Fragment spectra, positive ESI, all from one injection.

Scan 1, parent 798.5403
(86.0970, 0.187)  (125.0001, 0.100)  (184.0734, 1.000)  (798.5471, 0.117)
Not annotated. It comes off at 361 s.

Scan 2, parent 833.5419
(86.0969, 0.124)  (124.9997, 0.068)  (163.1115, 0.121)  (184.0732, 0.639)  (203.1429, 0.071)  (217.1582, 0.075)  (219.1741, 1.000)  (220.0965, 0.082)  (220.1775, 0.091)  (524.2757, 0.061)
No annotation. It comes off at 217 s.

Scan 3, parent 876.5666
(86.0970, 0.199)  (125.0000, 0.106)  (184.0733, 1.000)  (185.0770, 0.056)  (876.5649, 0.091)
No confident match or formula. It comes off at 376 s.

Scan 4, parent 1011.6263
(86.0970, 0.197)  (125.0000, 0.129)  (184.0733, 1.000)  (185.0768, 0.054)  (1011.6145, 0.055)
Unassigned. It comes off at 382 s.

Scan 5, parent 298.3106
(57.0707, 0.120)(C4H9+)  (69.0704, 0.022)(C5H9+)  (71.0863, 0.121)(C5H11+)  (81.0703, 0.038)(C6H9+)  (83.0861, 0.009)(C6H11+)  (85.1018, 0.071)(C6H13+)  (95.0859, 0.028)(C7H11+)  (109.1019, 0.013)(C8H13+)  (279.2329, 0.010)  (298.3105, 1.000)(precursor)
Ion formula C19H40NO+; adduct and structure open. (p = 1.00). It comes off at 240 s.

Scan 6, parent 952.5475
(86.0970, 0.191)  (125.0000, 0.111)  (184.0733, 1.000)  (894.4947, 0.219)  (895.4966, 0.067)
No annotation. It comes off at 357 s.

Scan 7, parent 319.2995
(67.0550, 0.536)(C5H7+)  (69.0705, 0.078)(C5H9+)  (81.0705, 0.714)(C6H9+)  (93.0708, 0.074)(C7H9+)  (95.0861, 0.524)(C7H11+)  (109.1017, 0.321)(C8H13+)  (121.1015, 0.087)(C9H13+)  (123.1174, 0.194)(C9H15+)  (301.2909, 0.086)(C22H37+ loss of H2O)  (319.2996, 1.000)(precursor)
Ion formula C22H39O+; adduct and structure open. Class: Fatty Acyls. (p = 1.00). It comes off at 230 s.

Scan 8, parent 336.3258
(67.0549, 0.381)(C5H7+)  (69.0706, 0.761)(C5H9+)  (81.0705, 0.816)(C6H9+)  (83.0861, 0.642)(C6H11+)  (95.0860, 0.922)(C7H11+)  (97.1017, 0.537)(C7H13+)  (109.1015, 0.549)(C8H13+)  (121.1014, 0.316)(C9H13+)  (319.2993, 1.000)(C22H39O+ loss of NH3)  (336.3258, 0.803)(precursor)
Ion formula C22H42NO+; adduct and structure open. (p = 0.99). It comes off at 210 s.

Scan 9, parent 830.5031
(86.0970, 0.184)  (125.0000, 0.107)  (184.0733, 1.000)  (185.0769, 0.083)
Not annotated. It comes off at 358 s.

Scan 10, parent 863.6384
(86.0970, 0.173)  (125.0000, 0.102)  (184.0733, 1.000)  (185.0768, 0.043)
Unknown. It comes off at 367 s.

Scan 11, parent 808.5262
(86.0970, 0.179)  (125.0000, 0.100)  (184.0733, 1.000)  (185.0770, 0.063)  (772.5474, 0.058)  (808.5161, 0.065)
Unassigned. It comes off at 241 s.

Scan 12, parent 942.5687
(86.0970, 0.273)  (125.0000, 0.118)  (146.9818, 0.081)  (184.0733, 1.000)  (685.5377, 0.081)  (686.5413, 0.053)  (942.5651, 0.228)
Unknown. It comes off at 380 s.

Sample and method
Sample origin: Homo sapiens
Material: plasma
Extract: chloroform/methanol (2:1)
Project: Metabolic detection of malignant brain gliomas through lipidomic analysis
